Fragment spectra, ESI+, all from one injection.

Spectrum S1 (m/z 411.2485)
100.076 100 C5H10NO+
169.133 65 C9H17N2O+
393.238 29 C21H33N2O5+ (loss of H2O)
411.249 19 precursor
170.137 5
101.079 4
394.242 3
367.196 3
294.168 3
129.102 3
Result: Tentative composition C21H35N2O6+. RT = 2.0 min

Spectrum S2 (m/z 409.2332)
100.076 100 C5H10NO+
169.133 61 C9H17N2O+
391.222 28 C21H31N2O5+ (loss of H2O)
409.233 19 precursor
163.075 5 C10H11O2+
392.225 4
136.075 3
170.137 3
181.086 3
292.154 3
61.040 2
307.008 2
199.096 2
Result: C21H33N2O6+ fits the precursor and fragments; [M+H]+ of C21H32N2O6. Structure not assigned. RT = 1.9 min

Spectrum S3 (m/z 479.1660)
285.123 100 C16H17N2O3+ (loss of C6H10O7)
195.091 58 C13H11N2+
479.165 31 precursor
303.133 15 C16H19N2O4+ (loss of C6H8O6)
70.065 13 C4H8N+
286.126 6
207.091 6 C14H11N2+
267.112 3
196.095 3
114.066 2
86.096 2
85.028 2
249.101 2
144.138 2
129.102 2
Result: Ion C22H27N2O10+, likely [M+H]+ of C22H26N2O10; structure open. RT = 2.1 min.
Ranked candidates for C22H26N2O10 [M+H]+: O=C(O)C1OC(OC(CC(O)C(O)CO)c2nccc3c2[nH]c2ccccc23)C(O)C(O)C1O (in silico): 0.14 | O=C(O)C1OC(OC(CC(O)c2nccc3c2[nH]c2ccccc23)C(O)CO)C(O)C(O)C1O (in silico): 0.06 | not listed: 0.80

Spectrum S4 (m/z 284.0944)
220.097 100 C12H14NO3+ (loss of CH4OS)
174.091 37 C11H12NO+ (loss of C2H6O3S)
166.053 27 C5H12NO3S+ (loss of C8H6O)
56.050 16 C3H6N+
74.024 15 C2H4NO2+
91.054 13 C7H7+ (loss of C6H11NO4S)
75.026 9 C3H7S+
61.040 7
221.100 7
149.027 6 C5H9O3S+ (loss of C8H9NO)
126.055 5 C6H8NO2+ (loss of C7H10O2S)
84.081 5 C5H10N+
103.075 4 C5H11O2+ (loss of C8H7NO2S)
102.055 4
284.094 3 precursor
266.084 3
144.081 3
103.039 2
59.050 2
175.095 2
Result: Ion C13H18NO4S+, likely [M+H]+ of C13H17NO4S; structure open. Likely class: Carboxylic acids and derivatives. RT = 2.0 min.
Ranked candidates for C13H17NO4S [M+H]+: 4-methylsulfinyl-2-[(2-phenylacetyl)amino]butanoic acid, CS(=O)CCC(NC(=O)Cc1ccccc1)C(=O)O (in silico): 0.22 | not listed: 0.78

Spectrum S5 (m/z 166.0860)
120.081 100 C8H10N+ (loss of CH2O2)
84.960 99
166.086 65 precursor
105.070 63 C8H9+ (loss of CH3NO2)
124.051 43
107.085 41 C8H11+ (loss of CHNO2)
108.044 28 C6H6NO+ (loss of C3H6O)
142.061 28
93.070 24 C7H9+ (loss of C2H3NO2)
102.970 22
121.101 20
119.085 19
138.055 14 C7H8NO2+ (loss of C2H4)
91.054 14 C7H7+ (loss of C2H5NO2)
120.981 13
79.054 12 C6H7+ (loss of C3H5NO2)
121.065 12 C8H9O+ (loss of CH3NO)
149.096 12
57.034 12 C3H5O+ (loss of C6H7NO)
137.023 10
67.055 10 C5H7+ (loss of C4H5NO2)
147.081 9
61.040 9
95.049 8 C6H7O+ (loss of C3H5NO)
148.075 8 C9H10NO+ (loss of H2O)
107.049 8 C7H7O+ (loss of C2H5NO)
69.034 8 C4H5O+ (loss of C5H7NO)
85.065 8 C5H9O+ (loss of C4H3NO)
83.049 8 C5H7O+ (loss of C4H5NO)
139.087 7
103.054 7 C8H7+ (loss of CH5NO2)
136.076 7 C8H10NO+ (loss of CH2O)
110.060 7 C6H8NO+ (loss of C3H4O)
124.087 7
109.065 7 C7H9O+ (loss of C2H3NO)
148.039 7
Result: Ion formula C9H12NO2+; adduct and structure open. May be an in-source fragment. RT = 2.1 min

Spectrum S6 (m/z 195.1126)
121.028 100 C7H5O2+ (loss of C3H10N2)
195.113 55 precursor
177.102 9 C10H13N2O+ (loss of H2O)
135.044 8 C8H7O2+ (loss of C2H8N2)
138.066 7
166.086 6 C9H12NO2+ (loss of CH3N)
149.107 6 C9H13N2+ (loss of CH2O2)
70.065 6 C4H8N+ (loss of C6H7NO2)
149.071 5 C8H9N2O+ (loss of C2H6O)
136.076 5 C8H10NO+ (loss of C2H5NO)
87.044 5 C4H7O2+ (loss of C6H8N2)
89.060 4
91.054 4
108.044 4
177.054 3
178.086 3
177.967 3
137.070 3
135.117 2
148.076 2
65.039 2
145.028 2
80.050 2
93.070 2
58.066 2
135.008 2
76.039 2
120.044 2
119.049 2
98.060 2
Result: Ion formula C10H15N2O2+; adduct and structure open. RT = 2.0 min

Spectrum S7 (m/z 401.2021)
70.065 100 C4H8N+
229.154 61 C11H21N2O3+ (loss of C6H8N2O4)
86.096 35 C5H12N+
116.070 14 C5H10NO2+
224.104 13
202.108 12 C9H16NO4+ (loss of C8H13N3O3)
225.108 12 C7H17N2O6+ (loss of C10H12N2O)
209.081 11 C11H13O4+ (loss of C6H16N4O3)
114.066 11 C4H8N3O+
252.098 8 C11H14N3O4+ (loss of C6H15NO3)
149.060 8 C9H9O2+
145.061 7 C5H9N2O3+
61.040 6
173.056 6 C6H9N2O4+
191.068 4
230.158 3
155.082 3
145.050 3
127.087 3
114.128 2
160.133 2
229.176 2
299.092 2
401.206 2 precursor
85.029 2
Result: Ion C17H29N4O7+, likely [M+H]+ of C17H28N4O7; structure open. RT = 1.9 min

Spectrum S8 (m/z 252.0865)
105.033 100 C7H5O+ (loss of C5H9NO4)
84.044 13 C4H6NO+ (loss of C8H8O4)
130.050 10 C5H8NO3+ (loss of C7H6O2)
91.039 10
117.054 5
102.055 5 C4H8NO2+ (loss of C8H6O3)
89.060 4
106.036 3
135.065 3
163.060 3
63.044 3
95.049 3
86.060 2
Result: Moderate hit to 2-(phenylcarbonylamino)pentanedioic acid, O=C(O)CCC(NC(=O)c1ccccc1)C(=O)O; C12H13NO5 as [M+H]+. The formula is firmer than the structure. RT = 2.0 min

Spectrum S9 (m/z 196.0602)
121.028 100 C7H5O2+ (loss of C2H5NO2)
138.066 6
122.032 4
65.039 3
178.085 2
70.065 2
Result: Ion formula C9H10NO4+; adduct and structure open. RT = 2.0 min

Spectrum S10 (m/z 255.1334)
84.081 100 C5H10N+ (loss of C7H9NO4)
255.134 85 precursor
238.107 80 C12H16NO4+ (loss of NH3)
192.102 72 C11H14NO2+ (loss of CH5NO2)
166.086 52 C9H12NO2+ (loss of C3H7NO2)
130.086 50 C6H12NO2+ (loss of C6H7NO2)
109.065 42 C7H9O+ (loss of C5H10N2O3)
130.050 34 C5H8NO3+ (loss of C7H11NO)
177.030 33
81.070 25 C6H9+ (loss of C6H10N2O4)
81.034 21 C5H5O+ (loss of C7H14N2O3)
127.039 20 C6H7O3+ (loss of C6H12N2O)
209.128 17 C11H17N2O2+ (loss of CH2O2)
188.070 17 C11H10NO2+ (loss of CH9NO2)
167.087 15
131.047 15
129.066 15 C5H9N2O2+ (loss of C7H10O2)
147.077 14 C5H11N2O3+ (loss of C7H8O)
166.032 14
152.974 14
134.060 14 C8H8NO+ (loss of C4H11NO3)
84.044 13 C4H6NO+ (loss of C8H13NO3)
208.097 13 C11H14NO3+ (loss of CH5NO)
176.071 12 C10H10NO2+ (loss of C2H9NO2)
100.075 12 C5H10NO+ (loss of C7H9NO3)
194.080 12 C10H12NO3+ (loss of C2H7NO)
194.996 7
107.085 7 C8H11+ (loss of C4H8N2O4)
219.138 7
99.044 7 C5H7O2+ (loss of C7H12N2O2)
210.112 7 C11H16NO3+ (loss of CH3NO)
192.065 6 C10H10NO3+ (loss of C2H9NO)
159.019 6
126.091 6 C7H12NO+ (loss of C5H7NO3)
212.128 6 C11H18NO3+ (loss of HNCO)
116.997 6
Result: Ion C12H19N2O4+, likely [M+H]+ of C12H18N2O4; structure open. RT = 2.0 min

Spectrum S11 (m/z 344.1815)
116.071 100 C5H10NO2+
201.123 33 C9H17N2O3+ (loss of C6H9NO3)
86.096 25 C5H12N+
169.086 25 C9H13O3+ (loss of C6H13N3O3)
70.065 22 C4H8N+
85.028 13 C4H5O2+
198.021 13
239.011 11
196.005 9
241.027 7
180.994 7
196.989 7
55.055 6 C4H7+
72.081 5 C4H10N+
168.048 5
212.984 5
130.050 5 C5H8NO3+
257.022 4
60.081 4 C3H10N+
223.017 4
215.000 4
93.070 4
205.990 4
173.996 4
117.074 3
165.090 3
123.080 3
83.049 2
Result: Ion C15H26N3O6+, likely [M+H]+ of C15H25N3O6; structure open. RT = 2.0 min

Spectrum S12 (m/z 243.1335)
86.096 100 C5H12N+ (loss of C6H7NO4)
197.128 82 C10H17N2O2+ (loss of CH2O2)
84.044 80 C4H6NO+ (loss of C7H13NO3)
129.066 48 C5H9N2O2+ (loss of C6H10O2)
132.102 44 C6H14NO2+ (loss of C5H5NO2)
130.050 41
116.071 14 C5H10NO2+ (loss of C6H9NO2)
69.070 13 C5H9+ (loss of C6H10N2O4)
243.134 9 precursor
70.065 6 C4H8N+ (loss of C7H11NO4)
147.076 6
114.091 5 C6H12NO+ (loss of C5H7NO3)
169.133 5 C9H17N2O+ (loss of C2H2O3)
198.131 4
97.065 3
83.060 3
84.081 3 C5H10N+ (loss of C6H9NO4)
198.112 3
161.096 3
226.106 2
225.123 2 C11H17N2O3+ (loss of H2O)
87.100 2
61.040 2
Result: Level 3: related to the [M+H]+ ion of Pyroglutamylvaline, CC(C)C(NC(=O)C1CCC(=O)N1)C(=O)O, with +CH2 (+14.0157 Da). Formula C11H18N2O4, [M+H]+. Likely change: one more CH2 (methylated form or homolog). Treat the relationship as a lead only. RT = 2.0 min

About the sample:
Species: Homo sapiens
Mass spectrometer: Q Exactive
This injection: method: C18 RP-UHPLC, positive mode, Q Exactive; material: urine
Data set: IIN - Seed Urine Data
Tags: Urine, Diabetes, Human
Accession: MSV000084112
